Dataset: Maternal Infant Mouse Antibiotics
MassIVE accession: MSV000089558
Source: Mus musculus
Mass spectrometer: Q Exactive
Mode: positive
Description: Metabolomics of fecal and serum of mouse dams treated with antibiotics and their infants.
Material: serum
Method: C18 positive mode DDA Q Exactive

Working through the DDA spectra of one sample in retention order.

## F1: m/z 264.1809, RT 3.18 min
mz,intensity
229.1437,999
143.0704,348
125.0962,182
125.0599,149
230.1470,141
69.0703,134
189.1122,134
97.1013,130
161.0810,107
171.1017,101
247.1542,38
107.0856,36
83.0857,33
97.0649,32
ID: Main product ions: 229.1437 C12H21O4+, 189.1122 C9H17O4+, 143.0704 C7H11O3+, 125.0962 C8H13O+, 125.0599 C7H9O2+, 69.0703 C5H9+. Ion C12H26NO5+, likely [M+NH4]+ of C12H22O5; structure open.
Ranked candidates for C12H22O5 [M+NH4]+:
- 9-(3-hydroxypropoxy)-9-oxononanoic acid, O=C(O)CCCCCCCC(=O)OCCCO 0.14
- 9-(2-hydroxypropoxy)-9-oxononanoic acid, CC(O)COC(=O)CCCCCCCC(=O)O 0.08
- other 0.78

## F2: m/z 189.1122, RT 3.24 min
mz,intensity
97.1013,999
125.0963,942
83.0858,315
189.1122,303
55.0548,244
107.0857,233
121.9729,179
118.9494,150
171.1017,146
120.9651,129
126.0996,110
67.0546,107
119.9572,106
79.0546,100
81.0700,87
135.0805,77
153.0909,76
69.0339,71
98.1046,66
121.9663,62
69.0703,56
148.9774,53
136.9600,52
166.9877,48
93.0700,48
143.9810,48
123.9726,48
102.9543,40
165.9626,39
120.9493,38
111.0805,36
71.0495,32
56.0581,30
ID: Main product ions: 125.0963 C8H13O+, 97.1013 C7H13+. The ion is C9H17O4+.

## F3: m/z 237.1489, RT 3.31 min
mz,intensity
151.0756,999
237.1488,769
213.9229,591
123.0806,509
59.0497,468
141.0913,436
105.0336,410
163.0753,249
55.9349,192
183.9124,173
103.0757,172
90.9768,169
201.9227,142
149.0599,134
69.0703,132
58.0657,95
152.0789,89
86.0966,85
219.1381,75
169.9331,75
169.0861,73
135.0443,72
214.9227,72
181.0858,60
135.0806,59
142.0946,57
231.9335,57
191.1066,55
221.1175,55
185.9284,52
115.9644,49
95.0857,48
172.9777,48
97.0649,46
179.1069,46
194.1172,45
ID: Peaks explained: 151.0756 C9H11O2+, 123.0806 C8H11O+. Ion C14H21O3+, likely [M+H]+ of C14H20O3; structure open.

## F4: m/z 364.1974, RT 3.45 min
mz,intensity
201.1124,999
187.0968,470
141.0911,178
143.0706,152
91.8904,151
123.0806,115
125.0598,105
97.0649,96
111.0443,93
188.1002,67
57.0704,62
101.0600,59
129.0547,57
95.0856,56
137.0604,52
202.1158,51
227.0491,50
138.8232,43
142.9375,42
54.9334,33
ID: Ion C16H30NO8+, likely [M+NH4]+ of C16H26O8; structure open. Likely class: Carboxylic acids and derivatives.

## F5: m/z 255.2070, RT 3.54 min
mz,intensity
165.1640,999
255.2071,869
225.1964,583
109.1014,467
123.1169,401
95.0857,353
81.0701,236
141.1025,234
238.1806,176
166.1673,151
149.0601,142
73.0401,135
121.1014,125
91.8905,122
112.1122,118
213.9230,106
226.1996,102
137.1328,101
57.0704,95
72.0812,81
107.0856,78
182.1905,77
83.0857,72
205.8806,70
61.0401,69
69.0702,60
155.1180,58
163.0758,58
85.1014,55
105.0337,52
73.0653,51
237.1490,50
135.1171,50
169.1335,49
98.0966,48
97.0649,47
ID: Fragment formulas: 225.1964 C13H25N2O+, 165.1640 C12H21+, 123.1169 C9H15+, 109.1014 C8H13+, 95.0857 C7H11+, 81.0701 C6H9+. The ion is C14H27N2O2+.

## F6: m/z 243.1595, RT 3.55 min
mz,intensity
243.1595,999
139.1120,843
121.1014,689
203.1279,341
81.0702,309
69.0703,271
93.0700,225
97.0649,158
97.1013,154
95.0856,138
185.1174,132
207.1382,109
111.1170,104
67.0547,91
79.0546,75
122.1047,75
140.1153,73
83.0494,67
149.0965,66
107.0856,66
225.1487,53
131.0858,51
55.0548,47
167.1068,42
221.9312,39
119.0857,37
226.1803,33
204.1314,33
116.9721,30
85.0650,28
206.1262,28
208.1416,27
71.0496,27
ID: Fragment formulas: 139.1120 C9H15O+, 121.1014 C9H13+. The ion is C13H23O4+.

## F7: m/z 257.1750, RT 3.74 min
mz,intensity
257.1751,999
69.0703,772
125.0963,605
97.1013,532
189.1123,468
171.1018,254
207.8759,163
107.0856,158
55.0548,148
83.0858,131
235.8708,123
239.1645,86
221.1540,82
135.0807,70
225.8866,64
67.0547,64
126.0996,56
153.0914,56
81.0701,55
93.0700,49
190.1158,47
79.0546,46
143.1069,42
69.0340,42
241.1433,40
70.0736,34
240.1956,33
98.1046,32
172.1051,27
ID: Fragments: 125.0963 C8H13O+, 97.1013 C7H13+, 69.0703 C5H9+. The ion is C14H25O4+.

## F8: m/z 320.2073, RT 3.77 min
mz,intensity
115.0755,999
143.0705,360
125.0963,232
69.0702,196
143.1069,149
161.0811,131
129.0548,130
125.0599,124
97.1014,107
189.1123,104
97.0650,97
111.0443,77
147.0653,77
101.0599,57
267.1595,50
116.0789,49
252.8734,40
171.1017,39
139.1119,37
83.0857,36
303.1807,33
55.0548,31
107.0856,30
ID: Fragments: 143.0705 C7H11O3+, 125.0963 C8H13O+, 115.0755 C6H11O2+, 69.0702 C5H9+. The ion is C15H30NO6+.

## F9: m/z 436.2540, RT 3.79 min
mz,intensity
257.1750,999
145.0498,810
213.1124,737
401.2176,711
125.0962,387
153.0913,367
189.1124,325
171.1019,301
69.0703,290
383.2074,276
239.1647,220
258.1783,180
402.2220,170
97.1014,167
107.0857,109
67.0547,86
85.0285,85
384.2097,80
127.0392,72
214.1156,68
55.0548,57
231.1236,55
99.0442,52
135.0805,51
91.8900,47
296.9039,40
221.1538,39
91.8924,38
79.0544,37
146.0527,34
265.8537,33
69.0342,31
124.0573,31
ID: Fragment formulas: 401.2176 C20H33O8+, 257.1750 C14H25O4+, 213.1124 C11H17O4+, 153.0913 C9H13O2+, 145.0498 C6H9O4+, 125.0962 C8H13O+. Ion C20H38NO9+, likely [M+NH4]+ of C20H34O9; structure open.

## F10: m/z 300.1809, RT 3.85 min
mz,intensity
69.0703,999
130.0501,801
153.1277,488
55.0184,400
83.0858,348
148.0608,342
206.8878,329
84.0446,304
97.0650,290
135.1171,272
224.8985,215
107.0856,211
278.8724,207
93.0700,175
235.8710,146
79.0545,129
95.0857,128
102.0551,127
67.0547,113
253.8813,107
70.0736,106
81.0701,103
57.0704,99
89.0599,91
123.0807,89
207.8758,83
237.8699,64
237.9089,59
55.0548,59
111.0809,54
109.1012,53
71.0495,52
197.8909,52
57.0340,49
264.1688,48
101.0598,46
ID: Fragment formulas: 130.0501 C5H8NO3+, 69.0703 C5H9+. The ion is C15H26NO5+.

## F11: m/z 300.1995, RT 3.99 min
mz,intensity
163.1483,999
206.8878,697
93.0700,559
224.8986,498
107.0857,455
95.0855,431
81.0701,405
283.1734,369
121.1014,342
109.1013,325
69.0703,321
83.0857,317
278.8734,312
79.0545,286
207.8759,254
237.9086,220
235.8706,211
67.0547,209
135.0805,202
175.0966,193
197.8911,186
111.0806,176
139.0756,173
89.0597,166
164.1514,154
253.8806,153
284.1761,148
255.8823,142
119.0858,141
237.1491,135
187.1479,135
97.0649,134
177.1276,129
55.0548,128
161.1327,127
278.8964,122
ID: Fragments: 163.1483 C12H19+, 93.0700 C7H9+. The ion is C16H30NO2S+.

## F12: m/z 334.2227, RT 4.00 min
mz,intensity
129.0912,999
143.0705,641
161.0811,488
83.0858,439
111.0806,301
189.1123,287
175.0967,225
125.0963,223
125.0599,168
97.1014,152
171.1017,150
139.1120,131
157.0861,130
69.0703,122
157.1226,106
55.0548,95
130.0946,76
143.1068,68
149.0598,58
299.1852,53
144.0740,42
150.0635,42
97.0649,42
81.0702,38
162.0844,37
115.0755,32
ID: Main product ions: 161.0811 C7H13O4+, 143.0705 C7H11O3+, 129.0912 C7H13O2+. The ion is C16H32NO6+.

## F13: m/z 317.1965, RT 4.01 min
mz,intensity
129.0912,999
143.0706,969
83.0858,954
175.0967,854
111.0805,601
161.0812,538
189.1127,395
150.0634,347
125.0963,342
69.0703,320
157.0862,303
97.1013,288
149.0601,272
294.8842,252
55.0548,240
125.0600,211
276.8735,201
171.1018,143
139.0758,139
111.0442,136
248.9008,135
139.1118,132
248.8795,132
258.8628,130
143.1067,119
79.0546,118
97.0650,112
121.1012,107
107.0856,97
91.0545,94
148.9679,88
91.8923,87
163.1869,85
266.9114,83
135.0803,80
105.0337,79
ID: Ion C16H29O6+, likely [M+H]+ of C16H28O6; structure open.
Ranked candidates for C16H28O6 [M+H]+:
- O=C(O)CCCCCCCOC(=O)CCCCCCC(=O)O (in silico) 0.14
- CCC(CCCC(=O)O)COC(=O)CCCCCCC(=O)O (in silico) 0.04
- other 0.82

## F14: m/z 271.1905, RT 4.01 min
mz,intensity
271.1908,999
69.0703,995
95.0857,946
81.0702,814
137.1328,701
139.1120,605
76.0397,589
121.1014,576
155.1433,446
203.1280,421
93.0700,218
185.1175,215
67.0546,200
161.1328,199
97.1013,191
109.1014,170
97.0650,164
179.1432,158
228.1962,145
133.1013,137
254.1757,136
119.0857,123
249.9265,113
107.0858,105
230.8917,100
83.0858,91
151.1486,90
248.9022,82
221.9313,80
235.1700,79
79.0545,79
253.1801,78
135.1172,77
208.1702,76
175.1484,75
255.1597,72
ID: Fragments: 137.1328 C10H17+, 95.0857 C7H11+, 81.0702 C6H9+, 69.0703 C5H9+. The ion is C15H27O4+.

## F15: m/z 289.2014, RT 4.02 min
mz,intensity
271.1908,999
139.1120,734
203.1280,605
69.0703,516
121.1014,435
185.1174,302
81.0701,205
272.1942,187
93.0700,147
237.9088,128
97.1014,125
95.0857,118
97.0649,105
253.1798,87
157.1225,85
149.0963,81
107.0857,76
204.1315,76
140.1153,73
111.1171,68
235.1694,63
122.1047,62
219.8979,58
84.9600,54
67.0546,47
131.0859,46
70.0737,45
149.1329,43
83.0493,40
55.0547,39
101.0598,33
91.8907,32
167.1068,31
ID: Fragment formulas: 271.1908 C15H27O4+, 139.1120 C9H15O+. Ion C15H29O5+, likely [M+H]+ of C15H28O5; structure open.
Ranked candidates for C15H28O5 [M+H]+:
- neopentyl glycol sebacate, CC(C)(CO)COC(=O)CCCCCCCCC(=O)O 0.50
- 10-(5-hydroxypentoxy)-10-oxodecanoic acid, O=C(O)CCCCCCCCC(=O)OCCCCCO 0.04
- 10-(4-hydroxypentoxy)-10-oxodecanoic acid, CC(O)CCCOC(=O)CCCCCCCCC(=O)O 0.04
- other 0.42

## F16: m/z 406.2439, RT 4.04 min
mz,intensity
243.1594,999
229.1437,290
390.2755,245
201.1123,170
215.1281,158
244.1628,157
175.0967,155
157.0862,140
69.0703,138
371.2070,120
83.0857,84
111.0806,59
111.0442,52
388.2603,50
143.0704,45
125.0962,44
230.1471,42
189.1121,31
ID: Assigned ions: 243.1594 C13H23O4+, 229.1437 C12H21O4+, 201.1123 C10H17O4+. Ion C19H36NO8+, likely [M+NH4]+ of C19H32O8; structure open.

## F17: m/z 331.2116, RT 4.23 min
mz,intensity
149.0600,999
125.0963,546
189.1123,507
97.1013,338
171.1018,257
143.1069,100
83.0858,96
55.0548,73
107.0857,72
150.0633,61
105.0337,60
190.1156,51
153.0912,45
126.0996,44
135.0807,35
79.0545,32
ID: Best ion formula, uncertain: C17H31O6+.
Ranked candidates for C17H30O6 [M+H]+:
- O=C(O)CCCCCCCOC(=O)CCCCCCCC(=O)O (in silico) 0.10
- other 0.90

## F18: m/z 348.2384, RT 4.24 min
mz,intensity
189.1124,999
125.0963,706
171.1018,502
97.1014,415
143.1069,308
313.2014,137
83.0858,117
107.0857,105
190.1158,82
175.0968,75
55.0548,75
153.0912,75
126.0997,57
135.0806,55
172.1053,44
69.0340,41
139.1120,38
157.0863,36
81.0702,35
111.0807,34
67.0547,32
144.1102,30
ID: Fragments: 189.1124 C9H17O4+, 171.1018 C9H15O3+, 125.0963 C8H13O+, 97.1014 C7H13+. Ion C17H34NO6+, likely [M+NH4]+ of C17H30O6; structure open.
